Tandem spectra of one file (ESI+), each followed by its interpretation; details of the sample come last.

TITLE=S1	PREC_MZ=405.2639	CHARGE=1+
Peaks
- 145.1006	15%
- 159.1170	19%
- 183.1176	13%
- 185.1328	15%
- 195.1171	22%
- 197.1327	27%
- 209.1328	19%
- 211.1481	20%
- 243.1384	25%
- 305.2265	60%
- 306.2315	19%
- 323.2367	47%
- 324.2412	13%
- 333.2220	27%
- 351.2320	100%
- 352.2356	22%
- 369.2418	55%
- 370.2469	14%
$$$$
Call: Putatively 3a-7,12-diketo-cholanic-acid (C24H36O5, [M+H]+): C1(=O)CC2C(C(=O)CC3CC(O)CCC32C)C2CCC(C(C)CCC(=O)O)C12C A positional isomer or stereoisomer could give the same spectrum. Class: Lipids and lipid-like molecules > Steroids and steroid derivatives. Observed at 281 s.
Annotated peaks: 369.2418 C24H33O3+ | 351.2320 C24H31O2+ | 333.2220 C24H29O+ | 323.2367 C23H31O+ | 305.2265 C23H29+ | 243.1384 C16H19O2+ | 211.1481 C16H19+ | 209.1328 C16H17+ | 197.1327 C15H17+ | 195.1171 C15H15+ | 185.1328 C14H17+ | 183.1176 C14H15+ | 159.1170 C12H15+ | 145.1006 C11H13+

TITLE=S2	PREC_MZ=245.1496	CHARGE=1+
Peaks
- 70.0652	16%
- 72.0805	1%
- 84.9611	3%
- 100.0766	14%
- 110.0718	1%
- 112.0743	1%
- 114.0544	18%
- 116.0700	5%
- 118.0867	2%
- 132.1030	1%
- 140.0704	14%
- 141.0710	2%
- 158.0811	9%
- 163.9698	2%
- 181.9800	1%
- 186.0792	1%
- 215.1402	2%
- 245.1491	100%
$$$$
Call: Likely formula C11H21N2O4 ([M]+, ion C11H21N2O4+). Class: Carboxylic acids and derivatives. Confidence 0.91. Observed at 14 s.
Annotated peaks: 245.1491 precursor | 158.0811 C7H12NO3+ | 140.0704 C7H10NO2+ | 118.0867 C5H12NO2+ | 116.0700 C5H10NO2+ | 114.0544 C5H8NO2+ | 100.0766 C5H10NO+ | 72.0805 C4H10N+ | 70.0652 C4H8N+
Candidates for C11H21N2O4 [M]+, with the chance of each: 0.18 C[N+](C)(C)C(CO)C(=O)N1CCCC1C(=O)O (in silico) | 0.82 something else

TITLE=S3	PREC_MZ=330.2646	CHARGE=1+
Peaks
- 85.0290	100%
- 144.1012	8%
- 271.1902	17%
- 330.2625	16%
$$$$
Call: CAR 11:0, C18H35NO4, [M+H]+; acylcarnitine by its class-specific fragments. Observed at 306 s.
Annotated peaks: 330.2625 precursor | 271.1902 C15H27O4+ | 144.1012 C7H14NO2+ | 85.0290 C4H5O2+

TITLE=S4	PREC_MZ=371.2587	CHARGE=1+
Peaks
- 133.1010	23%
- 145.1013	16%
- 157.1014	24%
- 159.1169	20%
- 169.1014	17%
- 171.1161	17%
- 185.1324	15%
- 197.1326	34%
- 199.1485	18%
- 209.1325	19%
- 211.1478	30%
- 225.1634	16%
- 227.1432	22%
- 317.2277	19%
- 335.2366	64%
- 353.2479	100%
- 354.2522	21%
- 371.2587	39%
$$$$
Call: Composition C24H35O3+; not identified further. Class: Steroids and steroid derivatives. Possibly formed in the source. Confidence 1.00. Observed at 295 s.
Annotated peaks: 371.2587 precursor | 353.2479 C24H33O2+ | 335.2366 C24H31O+ | 227.1432 C16H19O+ | 225.1634 C17H21+ | 211.1478 C16H19+ | 209.1325 C16H17+ | 199.1485 C15H19+ | 197.1326 C15H17+ | 185.1324 C14H17+ | 171.1161 C13H15+ | 169.1014 C13H13+ | 159.1169 C12H15+ | 157.1014 C12H13+ | 145.1013 C11H13+ | 133.1010 C10H13+

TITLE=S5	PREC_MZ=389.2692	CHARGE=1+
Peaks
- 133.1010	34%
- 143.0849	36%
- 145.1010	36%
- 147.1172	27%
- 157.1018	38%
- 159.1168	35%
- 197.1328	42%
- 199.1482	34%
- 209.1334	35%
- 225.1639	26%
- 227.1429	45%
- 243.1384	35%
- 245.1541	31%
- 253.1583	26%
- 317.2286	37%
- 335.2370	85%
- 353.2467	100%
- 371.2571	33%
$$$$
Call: Composition C24H37O4+; not identified further. Class: Steroids and steroid derivatives. Confidence 1.00. Observed at 297 s.
Annotated peaks: 371.2571 C24H35O3+ | 353.2467 C24H33O2+ | 335.2370 C24H31O+ | 245.1541 C16H21O2+ | 243.1384 C16H19O2+ | 227.1429 C16H19O+ | 225.1639 C17H21+ | 209.1334 C16H17+ | 199.1482 C15H19+ | 197.1328 C15H17+ | 159.1168 C12H15+ | 157.1018 C12H13+ | 147.1172 C11H15+ | 145.1010 C11H13+ | 143.0849 C11H11+ | 133.1010 C10H13+

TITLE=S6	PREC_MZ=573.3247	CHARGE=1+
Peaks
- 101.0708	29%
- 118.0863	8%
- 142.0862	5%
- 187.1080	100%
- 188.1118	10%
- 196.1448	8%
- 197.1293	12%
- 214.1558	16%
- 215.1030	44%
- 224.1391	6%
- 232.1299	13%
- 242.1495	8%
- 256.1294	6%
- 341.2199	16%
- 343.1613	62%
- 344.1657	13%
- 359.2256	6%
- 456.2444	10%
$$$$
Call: Likely formula C25H44N6O9 ([M+H]+, ion C25H45N6O9+). Class: Carboxylic acids and derivatives. Confidence 0.92. Observed at 195 s.
Annotated peaks: 456.2444 C20H34N5O7+ | 359.2256 C11H31N6O7+ | 343.1613 C14H23N4O6+ | 341.2199 C18H31NO5+• | 256.1294 C11H18N3O4+ | 242.1495 C11H20N3O3+ | 232.1299 C9H18N3O4+ | 224.1391 C11H18N3O2+ | 215.1030 C9H15N2O4+ | 214.1558 C10H20N3O2+ | 197.1293 C10H17N2O2+ | 196.1448 C10H18N3O+ | 187.1080 C8H15N2O3+ | 142.0862 C7H12NO2+ | 118.0863 C5H12NO2+ | 101.0708 C4H9N2O+
Candidates for C25H44N6O9 [M+H]+, with the chance of each: 0.07 CC(C)CC(NC(=O)C(CCC(N)=O)NC(=O)C(NC(=O)C(N)CC(=O)O)C(C)C)C(=O)NC(C(=O)O)C(C)C (in silico) | 0.04 CCC(C)C(NC(=O)C(CCC(N)=O)NC(=O)C(NC(=O)C(N)CC(=O)O)C(C)C)C(=O)NC(C(=O)O)C(C)C (in silico) | 0.89 something else

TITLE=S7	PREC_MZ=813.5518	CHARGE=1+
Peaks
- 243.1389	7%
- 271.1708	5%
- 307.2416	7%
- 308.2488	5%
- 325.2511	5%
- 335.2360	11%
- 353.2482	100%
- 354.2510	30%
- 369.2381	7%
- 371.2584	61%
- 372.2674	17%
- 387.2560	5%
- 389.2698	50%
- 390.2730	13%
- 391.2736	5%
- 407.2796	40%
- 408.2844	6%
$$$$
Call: Composition C48H77O10+; not identified further. Class: Steroids and steroid derivatives. Confidence 1.00. Observed at 298 s.
Annotated peaks: 407.2796 C24H39O5+ | 389.2698 C24H37O4+ | 371.2584 C24H35O3+ | 353.2482 C24H33O2+ | 335.2360 C24H31O+ | 307.2416 C23H31+ | 243.1389 C16H19O2+

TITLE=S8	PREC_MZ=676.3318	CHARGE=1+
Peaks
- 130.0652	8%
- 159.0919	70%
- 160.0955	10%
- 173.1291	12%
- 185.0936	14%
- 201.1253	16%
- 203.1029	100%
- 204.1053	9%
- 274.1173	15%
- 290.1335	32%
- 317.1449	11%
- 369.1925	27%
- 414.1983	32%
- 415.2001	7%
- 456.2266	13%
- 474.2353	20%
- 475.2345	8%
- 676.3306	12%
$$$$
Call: Likely formula C31H45N7O10 ([M+H]+, ion C31H46N7O10+). Class: Polypeptides. Confidence 0.98. Observed at 179 s.
Annotated peaks: 676.3306 precursor | 475.2345 C26H35O8+ | 474.2353 C23H32N5O6+ | 456.2266 C25H32N2O6+• | 414.1983 C17H28N5O7+ | 369.1925 C20H25N4O3+ | 290.1335 C9H18N6O5+• | 274.1173 C12H14N6O2+• | 203.1029 C8H15N2O4+ | 201.1253 C12H15N3+• | 173.1291 C8H17N2O2+ | 159.0919 C10H11N2+ | 130.0652 C9H8N+
Candidates for C31H45N7O10 [M+H]+, with the chance of each: 0.19 CC(C)C(N)C(=O)NC(C(=O)NC(Cc1c[nH]c2ccccc12)C(=O)NC(CO)C(=O)N1CCCC1C(=O)NC(CO)C(=O)O)C(C)O (in silico) | 0.81 something else

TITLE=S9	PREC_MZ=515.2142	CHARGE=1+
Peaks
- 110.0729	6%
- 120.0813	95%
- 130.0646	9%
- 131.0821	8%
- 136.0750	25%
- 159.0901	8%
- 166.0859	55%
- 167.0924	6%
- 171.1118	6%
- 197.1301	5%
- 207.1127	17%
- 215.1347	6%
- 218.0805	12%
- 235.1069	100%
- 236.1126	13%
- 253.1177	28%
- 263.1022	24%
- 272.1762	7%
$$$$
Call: Likely formula C25H30N4O8 ([M+H]+, ion C25H31N4O8+). Class: Polypeptides. Confidence 0.97. Observed at 213 s.
Annotated peaks: 272.1762 C16H22N3O+ | 263.1022 C13H15N2O4+ | 253.1177 C12H17N2O4+ | 235.1069 C12H15N2O3+ | 218.0805 C12H12NO3+ | 207.1127 C11H15N2O2+ | 166.0859 C9H12NO2+ | 136.0750 C8H10NO+ | 131.0821 C5H11N2O2+ | 130.0646 C9H8N+ | 120.0813 C8H10N+
Candidates for C25H30N4O8 [M+H]+, with the chance of each: 0.17 NC(CC(=O)O)C(=O)NC(Cc1ccccc1)C(=O)NC(CO)C(=O)NC(Cc1ccccc1)C(=O)O (in silico) | 0.05 NC(Cc1ccccc1)C(=O)NC(CC(=O)O)C(=O)NC(CO)C(=O)NC(Cc1ccccc1)C(=O)O (in silico) | 0.78 something else

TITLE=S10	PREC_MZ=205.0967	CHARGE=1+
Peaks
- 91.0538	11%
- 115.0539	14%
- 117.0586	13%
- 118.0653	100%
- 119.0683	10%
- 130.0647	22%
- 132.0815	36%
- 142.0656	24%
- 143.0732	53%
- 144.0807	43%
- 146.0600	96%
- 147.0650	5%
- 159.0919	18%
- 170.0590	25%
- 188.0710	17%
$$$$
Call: Neutral formula C11H12N2O2 ([M+H]+); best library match Tryptophan, SMILES NC(Cc1c[nH]c2ccccc12)C(=O)O. (Organoheterocyclic compounds > Indoles and derivatives). Observed at 63 s.
Annotated peaks: 188.0710 C11H10NO2+ | 159.0919 C10H11N2+ tryptophan immonium | 146.0600 C9H8NO+ | 144.0807 C10H10N+ | 143.0732 C10H9N+• | 142.0656 C10H8N+ | 132.0815 C9H10N+ | 130.0647 C9H8N+ indolylmethyl (quinolinium) | 118.0653 C8H8N+ | 115.0539 C9H7+ | 91.0538 C7H7+

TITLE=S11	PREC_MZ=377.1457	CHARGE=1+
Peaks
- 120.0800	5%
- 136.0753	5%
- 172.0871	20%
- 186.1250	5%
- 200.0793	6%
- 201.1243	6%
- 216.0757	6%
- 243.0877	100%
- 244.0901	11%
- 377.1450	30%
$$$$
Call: Best structure, with high confidence: Riboflavin, Cc1cc2nc3c(=O)[nH]c(=O)nc-3n(CC(O)C(O)C(O)CO)c2cc1C (C17H20N4O6, [M+H]+). Class: Pteridines and derivatives. Confidence 0.93. Observed at 175 s.
Annotated peaks: 377.1450 precursor | 243.0877 C12H11N4O2+ | 201.1243 C9H17N2O3+ | 172.0871 C10H10N3+ | 136.0753 C8H10NO+ | 120.0800 C8H10N+
Candidates for C17H20N4O6 [M+H]+, with the chance of each: 0.93 Riboflavin, Cc1cc2nc3c(=O)[nH]c(=O)nc-3n(CC(O)C(O)C(O)CO)c2cc1C | 0.07 something else

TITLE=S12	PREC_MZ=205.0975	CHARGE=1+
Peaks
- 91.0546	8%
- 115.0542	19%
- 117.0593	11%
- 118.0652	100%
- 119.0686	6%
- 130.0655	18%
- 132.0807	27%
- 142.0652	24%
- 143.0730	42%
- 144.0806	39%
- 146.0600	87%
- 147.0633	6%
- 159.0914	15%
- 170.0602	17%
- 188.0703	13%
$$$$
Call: [M+H]+, C11H12N2O2, O=C(O)C(N)Cc1c[nH]c2ccccc12, Tryptophan [level 2] No standard was run, so an isomer is possible. Compound class: Indoles and derivatives. Observed at 66 s.
Annotated peaks: 188.0703 C11H10NO2+ | 170.0602 C11H8NO+ | 159.0914 C10H11N2+ tryptophan immonium | 146.0600 C9H8NO+ | 144.0806 C10H10N+ | 143.0730 C10H9N+• | 142.0652 C10H8N+ | 132.0807 C9H10N+ | 130.0655 C9H8N+ indolylmethyl (quinolinium) | 118.0652 C8H8N+ | 115.0542 C9H7+ | 91.0546 C7H7+

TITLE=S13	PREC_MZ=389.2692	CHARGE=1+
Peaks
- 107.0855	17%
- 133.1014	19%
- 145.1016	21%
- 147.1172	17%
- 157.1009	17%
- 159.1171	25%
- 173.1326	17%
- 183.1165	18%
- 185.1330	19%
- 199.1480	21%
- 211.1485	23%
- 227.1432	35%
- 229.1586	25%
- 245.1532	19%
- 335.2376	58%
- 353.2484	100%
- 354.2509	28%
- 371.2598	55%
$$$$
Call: Composition C24H37O4+; not identified further. Class: Steroids and steroid derivatives. Confidence 1.00. Observed at 280 s.
Annotated peaks: 353.2484 C24H33O2+ | 335.2376 C24H31O+ | 245.1532 C16H21O2+ | 229.1586 C16H21O+ | 227.1432 C16H19O+ | 211.1485 C16H19+ | 199.1480 C15H19+ | 185.1330 C14H17+ | 183.1165 C14H15+ | 173.1326 C13H17+ | 159.1171 C12H15+ | 157.1009 C12H13+ | 147.1172 C11H15+ | 145.1016 C11H13+ | 133.1014 C10H13+ | 107.0855 C8H11+
Candidates, with the chance of each: 0.44 3-Dehydrocholic acid, CC(CCC(=O)O)C1CCC2C3C(O)CC4CC(=O)CCC4(C)C3CC(O)C12C as [M+H-H2O]+ | 0.17 12alpha-Hydroxy-3-oxo-5beta-chol-9(11)-en-24-oic Acid, CC(CCC(=O)O)C1CCC2C3CCC4CC(=O)CCC4(C)C3=CC(O)C12C as [M+H]+ | 0.04 CC(CCC(=O)O)C1CCC2C3CCC4CC(O)CC(=O)C4(C)C3CC(O)C12C as [M+H-H2O]+ | 0.03 2b-Hydroxycholate, CC(CCC(=O)O)C1CCC2C3C(O)CC4CC(O)C(O)CC4(C)C3CC(O)C12C as [M+H-2H2O]+ | 0.32 something else

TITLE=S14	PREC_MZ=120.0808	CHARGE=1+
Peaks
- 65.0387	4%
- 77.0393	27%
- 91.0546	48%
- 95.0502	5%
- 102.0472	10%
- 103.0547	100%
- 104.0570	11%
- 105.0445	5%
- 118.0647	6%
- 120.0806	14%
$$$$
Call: Composition C8H10N+; not identified further. Confidence 1.00. Observed at 35 s.
Annotated peaks: 120.0806 precursor | 103.0547 C8H7+ | 91.0546 C7H7+ | 77.0393 C6H5+ | 65.0387 C5H5+

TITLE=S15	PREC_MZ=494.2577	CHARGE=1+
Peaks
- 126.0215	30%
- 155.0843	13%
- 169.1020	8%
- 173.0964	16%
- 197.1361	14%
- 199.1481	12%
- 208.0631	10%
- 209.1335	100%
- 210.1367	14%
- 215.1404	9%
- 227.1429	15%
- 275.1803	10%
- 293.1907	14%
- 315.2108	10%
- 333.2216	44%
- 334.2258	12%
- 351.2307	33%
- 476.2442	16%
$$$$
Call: Composition C26H40NO6S+; not identified further. Class: Steroids and steroid derivatives. Confidence 0.97. Observed at 268 s.
Annotated peaks: 333.2216 C24H29O+ | 315.2108 C24H27+ | 293.1907 C21H25O+ | 227.1429 C16H19O+ | 209.1335 C16H17+ | 208.0631 C7H14NO4S+ | 199.1481 C15H19+ | 197.1361 C12H21S+ | 173.0964 C12H13O+ | 169.1020 C13H13+ | 126.0215 C2H8NO3S+
Candidates, with the chance of each: 0.12 CC(CCC(=O)NCCS(=O)(=O)O)C1CCC2C3C(O)CC4=CC(=O)CCC4(C)C3CC(O)C12C as [M+H-H2O]+ (in silico) | 0.09 CC(CCC(=O)NCCS(=O)(=O)O)C1CCC2C3C=CC4=CC(=O)CCC4(C)C3CC(O)C12C as [M+H]+ (in silico) | 0.79 something else

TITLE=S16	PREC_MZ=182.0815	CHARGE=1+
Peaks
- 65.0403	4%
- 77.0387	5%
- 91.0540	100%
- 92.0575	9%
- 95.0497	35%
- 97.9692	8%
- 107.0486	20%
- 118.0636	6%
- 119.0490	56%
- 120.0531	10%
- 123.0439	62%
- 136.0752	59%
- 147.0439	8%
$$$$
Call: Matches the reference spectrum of Tyrosine. Formula C9H11NO3, ion [M+H]+, structure NC(Cc1ccc(O)cc1)C(=O)O. A positional isomer or stereoisomer could give the same spectrum. Compound class: Carboxylic acids and derivatives. Observed at 17 s.
Annotated peaks: 147.0439 C9H7O2+ | 136.0752 C8H10NO+ tyrosine immonium | 123.0439 C7H7O2+ | 119.0490 C8H7O+ | 107.0486 C7H7O+ hydroxybenzyl | 95.0497 C6H7O+ | 91.0540 C7H7+ benzyl/tropylium | 77.0387 C6H5+ phenyl

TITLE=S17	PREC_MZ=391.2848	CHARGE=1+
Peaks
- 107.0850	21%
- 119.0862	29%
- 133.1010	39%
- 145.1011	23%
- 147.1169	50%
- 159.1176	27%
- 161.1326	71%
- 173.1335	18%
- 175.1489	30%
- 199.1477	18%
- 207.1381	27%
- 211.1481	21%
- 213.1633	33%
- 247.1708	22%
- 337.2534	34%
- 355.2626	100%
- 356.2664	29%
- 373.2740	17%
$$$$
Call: Likely formula C24H38O4 ([M+H]+, ion C24H39O4+). Class: Steroids and steroid derivatives. Confidence 0.78. Observed at 291 s.
Annotated peaks: 373.2740 C24H37O3+ | 355.2626 C24H35O2+ | 337.2534 C24H33O+ | 213.1633 C16H21+ | 211.1481 C16H19+ | 207.1381 C13H19O2+ | 199.1477 C15H19+ | 175.1489 C13H19+ | 161.1326 C12H17+ | 159.1176 C12H15+ | 147.1169 C11H15+ | 145.1011 C11H13+ | 133.1010 C10H13+ | 119.0862 C9H11+ | 107.0850 C8H11+
Candidates, with the chance of each: 0.16 CC(CCC(=O)O)C1CCC2C3CC(=O)C4CC(O)CCC4(C)C3CCC12C as [M+H]+ | 0.06 3beta,7beta-Dihydroxychol-5-en-24-oic Acid, CC(CCC(=O)O)C1CCC2C3C(O)C=C4CC(O)CCC4(C)C3CCC12C as [M+H]+ | 0.04 Muricholic acid, CC(CCC(=O)O)C1CCC2C3C(O)C(O)C4CC(O)CCC4(C)C3CCC12C as [M+H-H2O]+ | 0.04 12alpha-hydroxy-3-oxo-5beta-cholan-24-oate, CC(CCC(=O)O)C1CCC2C3CCC4CC(=O)CCC4(C)C3CC(O)C12C as [M+H]+ | 0.70 something else

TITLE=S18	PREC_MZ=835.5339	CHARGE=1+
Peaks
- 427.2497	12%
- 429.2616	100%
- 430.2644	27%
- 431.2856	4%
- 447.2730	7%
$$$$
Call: Composition C48H76NaO10+; not identified further. Class: Steroids and steroid derivatives. Confidence 0.97. Observed at 298 s.
Annotated peaks: 429.2616 C24H38NaO5+

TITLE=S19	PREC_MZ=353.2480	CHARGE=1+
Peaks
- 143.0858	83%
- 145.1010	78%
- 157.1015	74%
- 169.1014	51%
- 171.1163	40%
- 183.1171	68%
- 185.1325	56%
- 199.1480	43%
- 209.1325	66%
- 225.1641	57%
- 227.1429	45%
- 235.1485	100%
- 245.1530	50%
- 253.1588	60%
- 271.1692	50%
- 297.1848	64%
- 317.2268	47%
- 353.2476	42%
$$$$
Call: Composition C24H33O2+; not identified further. Class: Steroids and steroid derivatives. Confidence 1.00. Observed at 296 s.
Annotated peaks: 353.2476 precursor | 317.2268 C24H29+ | 297.1848 C20H25O2+ | 271.1692 C18H23O2+ | 253.1588 C18H21O+ | 245.1530 C16H21O2+ | 235.1485 C18H19+ | 227.1429 C16H19O+ | 225.1641 C17H21+ | 209.1325 C16H17+ | 199.1480 C15H19+ | 185.1325 C14H17+ | 183.1171 C14H15+ | 171.1163 C13H15+ | 169.1014 C13H13+ | 157.1015 C12H13+ | 145.1010 C11H13+ | 143.0858 C11H11+

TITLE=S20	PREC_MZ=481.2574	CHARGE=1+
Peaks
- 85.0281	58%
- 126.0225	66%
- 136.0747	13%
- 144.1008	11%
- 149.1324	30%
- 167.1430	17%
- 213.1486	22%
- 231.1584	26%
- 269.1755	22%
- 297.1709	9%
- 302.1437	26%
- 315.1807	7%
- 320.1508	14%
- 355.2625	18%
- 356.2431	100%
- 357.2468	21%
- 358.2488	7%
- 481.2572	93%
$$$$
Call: Likely formula C21H40N2O8S ([M+H]+, ion C21H41N2O8S+). Class: Fatty Acyls. Confidence 0.95. Observed at 219 s.
Annotated peaks: 481.2572 precursor | 356.2431 C19H34NO5+ | 315.1807 C16H27O6+ | 269.1755 C15H25O4+ | 231.1584 C12H23O4+ | 213.1486 C12H21O3+ | 167.1430 C11H19O+ | 149.1324 C11H17+ | 126.0225 C2H8NO3S+ | 85.0281 C4H5O2+
Candidates for C21H40N2O8S [M+H]+, with the chance of each: 0.22 C[N+](C)(C)CC(CC(=O)[O-])OC(=O)CCCCCCCCCCC(=O)NCCS(=O)(=O)O (in silico) | 0.78 something else

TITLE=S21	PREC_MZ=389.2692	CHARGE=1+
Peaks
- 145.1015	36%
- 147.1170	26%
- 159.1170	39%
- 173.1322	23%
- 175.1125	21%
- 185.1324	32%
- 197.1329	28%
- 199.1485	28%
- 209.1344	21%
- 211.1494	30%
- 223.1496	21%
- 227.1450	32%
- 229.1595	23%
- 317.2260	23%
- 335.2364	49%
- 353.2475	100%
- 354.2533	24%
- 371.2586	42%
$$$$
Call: Level 2: 3alpha,6beta,7beta,12alpha-Tetrahydroxy-5beta-cholan-24-oic Acid | C24H40O6 | [M+H-2H2O]+ | CC(CCC(=O)O)C1CCC2C3C(O)C(O)C4CC(O)CCC4(C)C3CC(O)C12C Could also be 2b-Hydroxycholate (CC(CCC(=O)O)C1CCC2C3C(O)CC4CC(O)C(O)CC4(C)C3CC(O)C12C). Class: Steroids and steroid derivatives. Observed at 281 s.
Annotated peaks: 371.2586 C24H35O3+ | 353.2475 C24H33O2+ | 335.2364 C24H31O+ | 317.2260 C24H29+ | 229.1595 C16H21O+ | 199.1485 C15H19+ | 197.1329 C15H17+ | 185.1324 C14H17+ | 175.1125 C12H15O+ | 173.1322 C13H17+ | 159.1170 C12H15+ | 147.1170 C11H15+ | 145.1015 C11H13+

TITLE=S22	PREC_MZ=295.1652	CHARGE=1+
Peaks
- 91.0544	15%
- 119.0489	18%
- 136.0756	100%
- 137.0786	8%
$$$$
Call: H-Tyr-Leu-OH, CC(C)CC(NC(=O)C(N)Cc1ccc(O)cc1)C(=O)O or a close isomer (C15H22N2O4, [M+H]+). Class: Carboxylic acids and derivatives. Confidence 0.95. Observed at 151 s.
Annotated peaks: 136.0756 C8H10NO+ | 119.0489 C8H7O+ | 91.0544 C7H7+
Candidates for C15H22N2O4 [M+H]+, with the chance of each: 0.41 H-Tyr-Leu-OH, CC(C)CC(NC(=O)C(N)Cc1ccc(O)cc1)C(=O)O | 0.09 H-Tyr-Ile-OH, CCC(C)C(NC(=O)C(N)Cc1ccc(O)cc1)C(=O)O | 0.50 something else

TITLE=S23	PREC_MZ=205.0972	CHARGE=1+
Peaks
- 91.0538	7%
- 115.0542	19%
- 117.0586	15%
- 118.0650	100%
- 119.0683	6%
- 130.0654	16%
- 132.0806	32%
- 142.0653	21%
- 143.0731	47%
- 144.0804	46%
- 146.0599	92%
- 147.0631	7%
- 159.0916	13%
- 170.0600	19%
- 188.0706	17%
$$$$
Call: Neutral formula C11H12N2O2 ([M+H]+); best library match Tryptophan, SMILES NC(Cc1c[nH]c2ccccc12)C(=O)O. (Organoheterocyclic compounds / Indoles and derivatives). Observed at 64 s.
Annotated peaks: 188.0706 C11H10NO2+ | 170.0600 C11H8NO+ | 159.0916 C10H11N2+ tryptophan immonium | 146.0599 C9H8NO+ | 144.0804 C10H10N+ | 143.0731 C10H9N+• | 142.0653 C10H8N+ | 132.0806 C9H10N+ | 130.0654 C9H8N+ indolylmethyl (quinolinium) | 118.0650 C8H8N+ | 115.0542 C9H7+ | 91.0538 C7H7+

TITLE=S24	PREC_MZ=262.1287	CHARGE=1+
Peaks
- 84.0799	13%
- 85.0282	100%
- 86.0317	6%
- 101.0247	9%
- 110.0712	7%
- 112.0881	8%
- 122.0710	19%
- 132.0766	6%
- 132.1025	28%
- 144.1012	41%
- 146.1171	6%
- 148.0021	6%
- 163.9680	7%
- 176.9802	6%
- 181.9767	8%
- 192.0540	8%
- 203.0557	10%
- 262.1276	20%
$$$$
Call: Lipid: CAR 4:1;O2 (C11H19NO6, [M+H]+). The places of the oxygens and of any double bond are not determined. Observed at 15 s.
Annotated peaks: 262.1276 precursor | 203.0557 C8H11O6+ | 146.1171 C7H16NO2+ | 144.1012 C7H14NO2+ | 132.1025 C6H14NO2+ | 85.0282 C4H5O2+ | 84.0799 C5H10N+

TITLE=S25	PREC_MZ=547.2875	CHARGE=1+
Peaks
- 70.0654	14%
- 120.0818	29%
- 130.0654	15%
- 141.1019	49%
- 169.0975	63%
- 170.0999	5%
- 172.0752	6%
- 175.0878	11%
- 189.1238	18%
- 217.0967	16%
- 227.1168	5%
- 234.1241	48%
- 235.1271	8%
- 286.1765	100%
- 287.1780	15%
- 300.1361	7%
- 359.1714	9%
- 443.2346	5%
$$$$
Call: Likely formula C26H38N6O7 ([M+H]+, ion C26H39N6O7+). Class: Polypeptides. Confidence 0.99. Observed at 201 s.
Annotated peaks: 359.1714 C18H23N4O4+ | 286.1765 C13H24N3O4+ | 234.1241 C12H16N3O2+ | 217.0967 C12H13N2O2+ | 189.1238 C8H17N2O3+ | 172.0752 C11H10NO+ | 169.0975 C8H13N2O2+ | 141.1019 C7H13N2O+ | 130.0654 C9H8N+ | 120.0818 C8H10N+ | 70.0654 C4H8N+
Candidates for C26H38N6O7 [M+H]+, with the chance of each: 0.23 CC(NC(=O)C1CCCN1C(=O)C(Cc1ccccc1)NC(=O)C(N)CC(N)=O)C(=O)NC(C(=O)O)C(C)C (in silico) | 0.77 something else

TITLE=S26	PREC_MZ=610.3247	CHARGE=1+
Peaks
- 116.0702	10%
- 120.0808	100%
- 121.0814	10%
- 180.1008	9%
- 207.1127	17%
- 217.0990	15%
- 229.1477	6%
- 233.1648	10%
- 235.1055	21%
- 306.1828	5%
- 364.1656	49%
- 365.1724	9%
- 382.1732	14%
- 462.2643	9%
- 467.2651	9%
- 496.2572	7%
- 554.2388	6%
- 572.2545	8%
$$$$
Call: Likely formula C32H43N5O7 ([M+H]+, ion C32H44N5O7+). Class: Polypeptides. Confidence 0.97. Observed at 246 s.
Annotated peaks: 467.2651 C26H35N4O4+ | 382.1732 C16H24N5O6+ | 364.1656 C21H22N3O3+ | 233.1648 C14H21N2O+ | 207.1127 C11H15N2O2+ | 120.0808 C8H10N+ | 116.0702 C5H10NO2+
Candidates for C32H43N5O7 [M+H]+, with the chance of each: 0.14 CC(C)CC(NC(=O)C(Cc1ccccc1)NC(=O)C(CO)NC(=O)C(N)Cc1ccccc1)C(=O)N1CCCC1C(=O)O (in silico) | 0.10 CCC(C)C(NC(=O)C(Cc1ccccc1)NC(=O)C(CO)NC(=O)C(N)Cc1ccccc1)C(=O)N1CCCC1C(=O)O (in silico) | 0.76 something else

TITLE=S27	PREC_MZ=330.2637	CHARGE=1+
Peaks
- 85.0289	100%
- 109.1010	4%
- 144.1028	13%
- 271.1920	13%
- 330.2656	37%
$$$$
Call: [M+H]+ of CAR 11:0, C18H35NO4 (rule-based lipid annotation). The spectrum gives chain length, not branching or attachment site. Observed at 305 s.
Annotated peaks: 330.2656 precursor | 144.1028 C7H14NO2+ | 109.1010 C8H13+ | 85.0289 C4H5O2+

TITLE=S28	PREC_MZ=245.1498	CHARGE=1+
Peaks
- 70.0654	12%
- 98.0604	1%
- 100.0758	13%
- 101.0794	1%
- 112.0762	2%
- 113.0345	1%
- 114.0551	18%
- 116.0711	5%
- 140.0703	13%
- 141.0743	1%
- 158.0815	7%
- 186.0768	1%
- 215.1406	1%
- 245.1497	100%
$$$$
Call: Likely formula C11H21N2O4 ([M]+, ion C11H21N2O4+). Class: Carboxylic acids and derivatives. Confidence 0.93. Observed at 19 s.
Annotated peaks: 245.1497 precursor | 186.0768 C8H12NO4+ | 158.0815 C7H12NO3+ | 140.0703 C7H10NO2+ | 116.0711 C5H10NO2+ | 114.0551 C5H8NO2+ | 113.0345 C4H5N2O2+ | 112.0762 C6H10NO+ | 100.0758 C5H10NO+ | 98.0604 C5H8NO+ | 70.0654 C4H8N+
Candidates for C11H21N2O4 [M]+, with the chance of each: 0.18 C[N+](C)(C)C(CO)C(=O)N1CCCC1C(=O)O (in silico) | 0.82 something else

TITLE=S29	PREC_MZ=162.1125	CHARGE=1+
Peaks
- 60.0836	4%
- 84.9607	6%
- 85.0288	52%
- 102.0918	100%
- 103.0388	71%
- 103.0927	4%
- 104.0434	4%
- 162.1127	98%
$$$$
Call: Composition C7H16NO3+; not identified further. Confidence 1.00. Observed at 11 s.
Annotated peaks: 162.1127 precursor | 103.0388 C4H7O3+ | 102.0918 C5H12NO+ | 85.0288 C4H5O2+

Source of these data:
Species: Acinonyx jubatus
Acquired on: maXis
Health: healthy
Material: feces
Method: C18 positive ESI maXis
Treatment: diet change to new meat diet
Time: DAY 10
Dataset: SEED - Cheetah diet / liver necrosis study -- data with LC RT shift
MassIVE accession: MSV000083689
